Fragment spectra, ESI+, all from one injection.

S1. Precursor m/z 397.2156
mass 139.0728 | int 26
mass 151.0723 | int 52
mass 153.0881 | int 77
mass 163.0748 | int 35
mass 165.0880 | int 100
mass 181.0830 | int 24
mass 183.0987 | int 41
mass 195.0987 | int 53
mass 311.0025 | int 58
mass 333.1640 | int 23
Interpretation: Not annotated. Retention time: 2.3 min.

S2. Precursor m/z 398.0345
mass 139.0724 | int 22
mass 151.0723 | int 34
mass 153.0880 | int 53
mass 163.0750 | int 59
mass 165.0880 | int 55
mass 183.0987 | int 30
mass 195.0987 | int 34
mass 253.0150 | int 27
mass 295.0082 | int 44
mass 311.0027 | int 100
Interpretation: Unassigned. Retention time: 2.3 min.

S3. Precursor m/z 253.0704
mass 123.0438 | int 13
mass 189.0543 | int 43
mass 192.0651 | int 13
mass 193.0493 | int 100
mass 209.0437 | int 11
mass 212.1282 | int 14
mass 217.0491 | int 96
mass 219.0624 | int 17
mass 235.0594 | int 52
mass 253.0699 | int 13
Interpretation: Ion C12H13O6+, likely [M+H]+ of C12H12O6; structure open. Estimated probability 0.97. Retention time: 2.3 min.
Candidates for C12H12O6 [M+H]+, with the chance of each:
- CC1(O)CC(=O)c2c(CC(=O)O)cc(O)cc2O1 (in silico): 0.12
- not listed: 0.88
Peak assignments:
- 253.0699: precursor
- 235.0594: C12H11O5+ (loss of H2O)
- 217.0491: C12H9O4+ (loss of 2 H2O)
- 209.0437: C10H9O5+ (loss of C2H4O)
- 193.0493: C10H9O4+ (loss of C2H4O2)
- 189.0543: C11H9O3+ (loss of CH2O2 + H2O)
- 123.0438: C7H7O2+

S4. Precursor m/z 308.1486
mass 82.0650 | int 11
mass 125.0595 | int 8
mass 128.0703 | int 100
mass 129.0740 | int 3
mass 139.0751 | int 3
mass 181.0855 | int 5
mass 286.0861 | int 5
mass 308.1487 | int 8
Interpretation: Ion formula C16H22NO5+; adduct and structure open. Estimated probability 0.99. Retention time: 2.4 min.
Peak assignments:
- 308.1487: precursor
- 181.0855: C10H13O3+
- 128.0703: C6H10NO2+
- 125.0595: C7H9O2+
- 82.0650: C5H8N+

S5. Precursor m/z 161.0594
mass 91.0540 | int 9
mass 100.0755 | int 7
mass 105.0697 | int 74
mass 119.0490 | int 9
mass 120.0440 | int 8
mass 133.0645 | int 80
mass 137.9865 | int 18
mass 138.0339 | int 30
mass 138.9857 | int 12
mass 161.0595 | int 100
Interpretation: Ion formula C10H9O2+; adduct and structure open. Estimated probability 1.00. Retention time: 2.4 min.
Peak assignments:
- 161.0595: precursor
- 133.0645: C9H9O+ (loss of CO)
- 119.0490: C8H7O+ (loss of C2H2O)
- 105.0697: C8H9+ (loss of C2O2)
- 91.0540: C7H7+ (loss of C3H2O2)

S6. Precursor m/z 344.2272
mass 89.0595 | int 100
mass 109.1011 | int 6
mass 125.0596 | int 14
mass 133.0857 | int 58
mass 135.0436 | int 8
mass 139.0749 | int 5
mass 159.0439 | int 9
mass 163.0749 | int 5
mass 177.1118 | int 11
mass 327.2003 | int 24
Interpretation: C14H30O8, seen as [M+NH4]+; assigned to heptaethylene glycol, OCCOCCOCCOCCOCCOCCOCCO. Class: Organooxygen compounds. Estimated probability 0.93. Retention time: 2.4 min.
Candidates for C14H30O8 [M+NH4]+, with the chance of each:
- heptaethylene glycol, OCCOCCOCCOCCOCCOCCOCCO: 0.93
- not listed: 0.07
Peak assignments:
- 327.2003: C14H31O8+ (loss of NH3)
- 177.1118: C8H17O4+ (*CCOCCOCCOCCO)
- 163.0749: C10H11O2+
- 139.0749: C8H11O2+
- 135.0436: C8H7O2+
- 133.0857: C6H13O3+ (*CCOCCOCCO)
- 125.0596: C7H9O2+
- 109.1011: C8H13+
- 89.0595: C4H9O2+ (*CCOCCO)

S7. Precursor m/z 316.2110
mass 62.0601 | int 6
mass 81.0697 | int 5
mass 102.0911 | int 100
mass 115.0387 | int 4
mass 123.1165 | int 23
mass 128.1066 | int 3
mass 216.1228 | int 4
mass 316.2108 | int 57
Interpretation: Ion C16H30NO5+, likely [M+H]+ of C16H29NO5; structure open. Estimated probability 0.91. Retention time: 2.4 min.
Candidates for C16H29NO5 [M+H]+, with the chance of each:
- COC(=O)CCC(=O)OCCN1C(C)(C)CC(O)CC1(C)C: 0.11
- CC1(C)CC(OC(=O)CCCC(=O)O)CC(C)(C)N1CCO (in silico): 0.03
- COC(=O)CCC(=O)OC1CC(C)(C)N(CCO)C(C)(C)C1 (in silico): 0.03
- not listed: 0.83
Peak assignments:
- 316.2108: precursor
- 216.1228: C10H18NO4+
- 123.1165: C9H15+
- 102.0911: C5H12NO+
- 81.0697: C6H9+
- 62.0601: C2H8NO+

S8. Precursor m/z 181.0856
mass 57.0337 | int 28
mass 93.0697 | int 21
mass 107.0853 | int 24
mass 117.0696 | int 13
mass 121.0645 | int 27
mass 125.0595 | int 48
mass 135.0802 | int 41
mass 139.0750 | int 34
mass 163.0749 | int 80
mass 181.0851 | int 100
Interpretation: Ion formula C10H13O3+; adduct and structure open. Estimated probability 1.00. Retention time: 2.4 min.
Peak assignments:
- 181.0851: precursor
- 163.0749: C10H11O2+ (loss of H2O)
- 139.0750: C8H11O2+ (loss of C2H2O)
- 135.0802: C9H11O+ (loss of CH2O2)
- 125.0595: C7H9O2+ (loss of C3H4O)
- 121.0645: C8H9O+ (loss of C2H4O2)
- 117.0696: C9H9+ (loss of CH2O2 + H2O)
- 107.0853: C8H11+ (loss of C2H2O3)
- 93.0697: C7H9+ (loss of C3H4O3)
- 57.0337: C3H5O+

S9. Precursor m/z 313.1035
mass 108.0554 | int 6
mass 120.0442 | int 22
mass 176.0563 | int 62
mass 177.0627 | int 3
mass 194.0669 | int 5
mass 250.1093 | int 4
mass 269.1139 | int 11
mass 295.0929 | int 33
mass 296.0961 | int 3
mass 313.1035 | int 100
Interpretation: [M+H]+ of Pteroic acid (C14H12N6O3); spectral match. c1(=O)nc(N)[nH]c2ncc(CNc3ccc(C(=O)O)cc3)nc12. Retention time: 2.4 min.
Peak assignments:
- 313.1035: precursor
- 295.0929: C14H11N6O2+ (loss of H2O)
- 269.1139: C13H13N6O+ (loss of CO2)
- 194.0669: C7H8N5O2+
- 176.0563: C7H6N5O+ (*Cc1cnc2[nH]c(N)nc(=O)c2n1)
- 120.0442: C7H6NO+
- 108.0554: C5H6N3+

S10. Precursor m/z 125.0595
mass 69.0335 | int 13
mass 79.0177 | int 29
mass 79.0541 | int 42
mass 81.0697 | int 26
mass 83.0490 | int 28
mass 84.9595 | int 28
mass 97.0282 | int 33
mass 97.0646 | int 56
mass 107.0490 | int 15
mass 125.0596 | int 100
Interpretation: Level 4: C7H9O2+. Co-elutes with S8, which gives this ion as a fragment: possibly formed in the source. Retention time: 2.4 min.
Peak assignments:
- 125.0596: precursor
- 107.0490: C7H7O+ (loss of H2O)
- 97.0646: C6H9O+ (loss of CO)
- 97.0282: C5H5O2+ (loss of C2H4)
- 83.0490: C5H7O+ (loss of C2H2O)
- 81.0697: C6H9+ (loss of CO2)
- 79.0541: C6H7+ (loss of CH2O2)
- 79.0177: C5H3O+ (loss of C2H6O)
- 69.0335: C4H5O+ (loss of C3H4O)

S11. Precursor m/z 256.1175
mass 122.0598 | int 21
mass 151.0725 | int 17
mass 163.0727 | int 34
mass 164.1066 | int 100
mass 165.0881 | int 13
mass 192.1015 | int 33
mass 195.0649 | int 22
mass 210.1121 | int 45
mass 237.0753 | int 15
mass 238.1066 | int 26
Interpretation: Ion C12H18NO5+, likely [M+H]+ of C12H17NO5; structure open. Estimated probability 0.92. Retention time: 2.4 min.
Peak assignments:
- 238.1066: C12H16NO4+ (loss of H2O)
- 210.1121: C11H16NO3+ (loss of CH2O2)
- 195.0649: C10H11O4+ (loss of C2H7NO)
- 192.1015: C11H14NO2+ (loss of CH2O2 + H2O)
- 164.1066: C10H14NO+ (loss of C2H4O4)
- 122.0598: C7H8NO+

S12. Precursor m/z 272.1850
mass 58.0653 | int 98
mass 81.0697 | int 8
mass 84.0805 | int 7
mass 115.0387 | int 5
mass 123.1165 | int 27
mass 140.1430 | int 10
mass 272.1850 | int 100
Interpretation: Ion C14H26NO4+, likely [M+H]+ of C14H25NO4; structure open. Estimated probability 0.97. Retention time: 2.5 min.
Candidates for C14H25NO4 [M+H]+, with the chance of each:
- COC(=O)CCC(=O)OC1CC(C)(C)NC(C)(C)C1: 0.25
- CC1(C)CC(OC(=O)CCCC(=O)O)CC(C)(C)N1: 0.23
- CC(CC(=O)OC1CC(C)(C)NC(C)(C)C1)C(=O)O: 0.04
- not listed: 0.48
Peak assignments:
- 272.1850: precursor
- 140.1430: C9H18N+
- 123.1165: C9H15+
- 115.0387: C5H7O3+
- 84.0805: C5H10N+
- 81.0697: C6H9+
- 58.0653: C3H8N+

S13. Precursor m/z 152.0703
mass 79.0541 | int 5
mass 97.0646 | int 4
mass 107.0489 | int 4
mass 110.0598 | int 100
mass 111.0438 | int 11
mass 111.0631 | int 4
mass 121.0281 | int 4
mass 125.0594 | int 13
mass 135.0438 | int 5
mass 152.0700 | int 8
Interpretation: Ion formula C8H10NO2+; adduct and structure open. Estimated probability 1.00. Retention time: 2.5 min.
Peak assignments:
- 152.0700: precursor
- 135.0438: C8H7O2+ (loss of NH3)
- 125.0594: C7H9O2+ (loss of HCN)
- 111.0438: C6H7O2+ (loss of C2H3N)
- 110.0598: C6H8NO+ (loss of C2H2O)
- 79.0541: C6H7+ (loss of C2H3NO2)

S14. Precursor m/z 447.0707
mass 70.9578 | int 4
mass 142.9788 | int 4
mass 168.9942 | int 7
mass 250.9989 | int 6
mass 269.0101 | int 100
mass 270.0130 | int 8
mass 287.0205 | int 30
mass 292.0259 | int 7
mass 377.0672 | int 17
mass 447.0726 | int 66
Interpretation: Unknown. Retention time: 2.6 min.

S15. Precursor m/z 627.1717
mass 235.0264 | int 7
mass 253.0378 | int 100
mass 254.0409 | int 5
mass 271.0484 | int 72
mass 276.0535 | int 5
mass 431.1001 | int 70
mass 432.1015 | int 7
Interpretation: No confident match or formula. Retention time: 2.6 min.

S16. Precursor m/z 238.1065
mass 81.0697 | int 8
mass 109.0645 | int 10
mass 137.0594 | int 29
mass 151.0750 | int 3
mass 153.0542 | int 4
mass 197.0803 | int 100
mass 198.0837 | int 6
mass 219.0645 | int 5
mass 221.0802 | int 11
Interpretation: Ion formula probably C12H16NO4+. Estimated probability 0.51. Retention time: 2.7 min.
Peak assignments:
- 221.0802: C12H13O4+ (loss of NH3)
- 197.0803: C10H13O4+ (loss of C2H3N)
- 137.0594: C8H9O2+
- 109.0645: C7H9O+
- 81.0697: C6H9+

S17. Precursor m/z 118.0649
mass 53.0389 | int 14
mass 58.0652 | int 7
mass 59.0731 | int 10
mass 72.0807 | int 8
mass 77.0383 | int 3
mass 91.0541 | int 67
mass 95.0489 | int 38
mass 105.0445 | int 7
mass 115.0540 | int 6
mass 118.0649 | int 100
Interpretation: Ion formula C8H8N+; adduct and structure open. Estimated probability 1.00. Retention time: 2.7 min.
Peak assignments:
- 91.0541: C7H7+ (loss of HCN)
- 77.0383: C6H5+ (loss of C2H3N)
- 53.0389: C4H5+ (loss of C4H3N)

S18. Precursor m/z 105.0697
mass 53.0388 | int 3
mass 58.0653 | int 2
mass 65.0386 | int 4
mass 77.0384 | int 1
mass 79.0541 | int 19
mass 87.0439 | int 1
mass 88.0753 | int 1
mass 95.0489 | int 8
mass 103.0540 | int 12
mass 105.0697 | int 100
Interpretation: Ion formula C8H9+; adduct and structure open. Estimated probability 1.00. Retention time: 2.7 min.
Peak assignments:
- 105.0697: precursor
- 79.0541: C6H7+ (loss of C2H2)
- 65.0386: C5H5+ (loss of C3H4)
- 53.0388: C4H5+ (loss of C4H4)

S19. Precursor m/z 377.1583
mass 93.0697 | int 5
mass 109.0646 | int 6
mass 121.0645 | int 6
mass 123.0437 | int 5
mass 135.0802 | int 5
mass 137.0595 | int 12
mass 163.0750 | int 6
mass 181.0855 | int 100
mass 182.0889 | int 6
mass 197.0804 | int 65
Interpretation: Ion formula C20H25O7+; adduct and structure open. Estimated probability 0.99. Retention time: 2.7 min.
Peak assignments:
- 197.0804: C10H13O4+
- 181.0855: C10H13O3+
- 163.0750: C10H11O2+
- 137.0595: C8H9O2+
- 135.0802: C9H11O+
- 123.0437: C7H7O2+
- 121.0645: C8H9O+
- 109.0646: C7H9O+
- 93.0697: C7H9+

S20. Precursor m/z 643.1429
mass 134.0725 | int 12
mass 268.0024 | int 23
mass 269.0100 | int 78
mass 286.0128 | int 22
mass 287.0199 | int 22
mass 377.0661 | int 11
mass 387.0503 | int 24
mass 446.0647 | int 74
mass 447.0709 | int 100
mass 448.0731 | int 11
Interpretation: Not annotated. Retention time: 2.7 min.

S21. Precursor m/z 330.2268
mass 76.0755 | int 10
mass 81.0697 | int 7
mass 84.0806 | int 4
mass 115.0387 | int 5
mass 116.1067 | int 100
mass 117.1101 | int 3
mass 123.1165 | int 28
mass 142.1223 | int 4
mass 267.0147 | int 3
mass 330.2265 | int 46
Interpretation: Ion C17H32NO5+, likely [M+H]+ of C17H31NO5; structure open. Class: Fatty Acyls. Estimated probability 0.97. Retention time: 2.7 min.
Candidates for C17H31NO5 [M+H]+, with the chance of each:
- COCCN1C(C)(C)CC(OC(=O)CCCC(=O)O)CC1(C)C (in silico): 0.09
- COCCN1C(C)(C)CC(OC(=O)CCC(=O)OC)CC1(C)C (in silico): 0.06
- not listed: 0.85
Peak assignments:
- 330.2265: precursor
- 142.1223: C8H16NO+
- 123.1165: C9H15+
- 116.1067: C6H14NO+
- 115.0387: C5H7O3+
- 84.0806: C5H10N+
- 81.0697: C6H9+
- 76.0755: C3H10NO+

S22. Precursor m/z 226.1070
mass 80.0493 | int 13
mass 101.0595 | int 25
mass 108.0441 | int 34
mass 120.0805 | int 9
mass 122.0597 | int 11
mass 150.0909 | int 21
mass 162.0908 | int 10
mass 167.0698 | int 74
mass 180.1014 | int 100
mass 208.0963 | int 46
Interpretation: Ion C11H16NO4+, likely [M+H]+ of C11H15NO4; structure open. Estimated probability 0.98. Retention time: 2.8 min.
Candidates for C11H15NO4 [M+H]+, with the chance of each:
- 5-[2-formyl-5-(hydroxymethyl)pyrrol-1-yl]pentanoic acid, O=Cc1ccc(CO)n1CCCCC(=O)O (in silico): 0.11
- not listed: 0.89
Peak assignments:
- 208.0963: C11H14NO3+ (loss of H2O)
- 180.1014: C10H14NO2+ (loss of CH2O2)
- 167.0698: C9H11O3+ (loss of C2H5NO)
- 162.0908: C10H12NO+ (loss of CH2O2 + H2O)
- 150.0909: C9H12NO+ (loss of C2H4O3)
- 122.0597: C7H8NO+
- 120.0805: C8H10N+
- 108.0441: C6H6NO+
- 101.0595: C5H9O2+
- 80.0493: C5H6N+

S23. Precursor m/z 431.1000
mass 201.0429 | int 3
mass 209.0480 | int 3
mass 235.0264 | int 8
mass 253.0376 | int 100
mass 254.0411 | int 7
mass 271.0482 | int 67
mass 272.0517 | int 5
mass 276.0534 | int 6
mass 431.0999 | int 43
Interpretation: Not annotated. Retention time: 2.8 min.

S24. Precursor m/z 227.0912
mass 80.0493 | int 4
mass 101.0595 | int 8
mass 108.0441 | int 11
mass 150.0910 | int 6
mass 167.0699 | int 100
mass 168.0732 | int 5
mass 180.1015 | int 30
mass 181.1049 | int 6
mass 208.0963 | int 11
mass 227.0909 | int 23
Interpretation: Ion C11H15O5+, likely [M+H]+ of C11H14O5; structure open. Estimated probability 0.91. Retention time: 2.8 min.
Peak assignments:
- 227.0909: precursor
- 167.0699: C9H11O3+ (loss of C2H4O2)
- 101.0595: C5H9O2+

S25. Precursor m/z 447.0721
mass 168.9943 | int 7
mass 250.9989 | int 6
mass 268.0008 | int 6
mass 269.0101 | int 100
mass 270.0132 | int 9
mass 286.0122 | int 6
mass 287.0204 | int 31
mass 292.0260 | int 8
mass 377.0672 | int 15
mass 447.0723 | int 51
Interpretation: Not annotated. Retention time: 2.8 min.

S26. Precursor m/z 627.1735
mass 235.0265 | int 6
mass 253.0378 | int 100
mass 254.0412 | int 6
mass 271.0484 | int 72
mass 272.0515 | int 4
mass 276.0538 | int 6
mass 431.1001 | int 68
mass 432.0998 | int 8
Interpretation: Not annotated. Retention time: 2.8 min.

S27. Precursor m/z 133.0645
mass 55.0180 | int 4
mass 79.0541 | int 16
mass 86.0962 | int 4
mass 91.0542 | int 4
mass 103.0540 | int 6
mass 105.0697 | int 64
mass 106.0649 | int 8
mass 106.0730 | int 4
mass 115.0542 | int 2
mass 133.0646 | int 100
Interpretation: Ion formula C9H9O+; adduct and structure open. Estimated probability 1.00. Retention time: 2.8 min.
Peak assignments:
- 133.0646: precursor
- 105.0697: C8H9+ (loss of CO)
- 103.0540: C8H7+ (loss of CH2O)
- 91.0542: C7H7+ (loss of C2H2O)
- 79.0541: C6H7+ (loss of C3H2O)
- 55.0180: C3H3O+ (loss of C6H6)

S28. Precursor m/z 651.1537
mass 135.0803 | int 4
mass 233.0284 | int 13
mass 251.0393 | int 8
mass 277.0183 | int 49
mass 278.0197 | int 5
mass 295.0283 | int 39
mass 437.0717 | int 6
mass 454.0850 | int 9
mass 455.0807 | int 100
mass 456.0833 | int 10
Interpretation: No confident match or formula. Retention time: 2.8 min.

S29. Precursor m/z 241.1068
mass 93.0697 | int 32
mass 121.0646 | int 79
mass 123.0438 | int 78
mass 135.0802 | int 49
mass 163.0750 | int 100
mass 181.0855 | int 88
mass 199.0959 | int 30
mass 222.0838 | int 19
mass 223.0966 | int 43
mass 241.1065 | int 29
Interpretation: Ion C12H17O5+, likely [M+H]+ of C12H16O5; structure open. Estimated probability 0.96. Retention time: 2.8 min.
Peak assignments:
- 241.1065: precursor
- 223.0966: C12H15O4+ (loss of H2O)
- 199.0959: C10H15O4+ (loss of C2H2O)
- 181.0855: C10H13O3+ (loss of C2H4O2)
- 163.0750: C10H11O2+ (loss of C2H6O3)
- 135.0802: C9H11O+
- 123.0438: C7H7O2+
- 121.0646: C8H9O+
- 93.0697: C7H9+

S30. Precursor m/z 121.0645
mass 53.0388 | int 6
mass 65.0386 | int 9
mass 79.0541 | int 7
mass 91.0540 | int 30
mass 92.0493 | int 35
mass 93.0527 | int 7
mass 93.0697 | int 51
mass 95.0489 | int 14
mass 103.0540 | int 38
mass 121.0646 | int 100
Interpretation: Ion formula C8H9O+; adduct and structure open. Estimated probability 1.00. May be an in-source fragment of S29. Retention time: 2.8 min.
Peak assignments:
- 121.0646: precursor
- 103.0540: C8H7+ (loss of H2O)
- 95.0489: C6H7O+ (loss of C2H2)
- 93.0697: C7H9+ (loss of CO)
- 91.0540: C7H7+ (loss of CH2O)
- 79.0541: C6H7+ (loss of C2H2O)
- 65.0386: C5H5+ (loss of C3H4O)
- 53.0388: C4H5+ (loss of C4H4O)

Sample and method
Organism: Alternaria
Acquired on: Q Exactive
Preparation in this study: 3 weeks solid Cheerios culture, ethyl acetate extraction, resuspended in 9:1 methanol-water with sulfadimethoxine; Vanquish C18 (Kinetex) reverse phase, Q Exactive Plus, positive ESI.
Material: fungal culture extract
Method: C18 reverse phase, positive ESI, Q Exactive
Time: 3 weeks
Extract: ethyl acetate
Dataset: Chemical and Genetic Fungal Diversity
Keywords: LCMS, ALTERNARIA
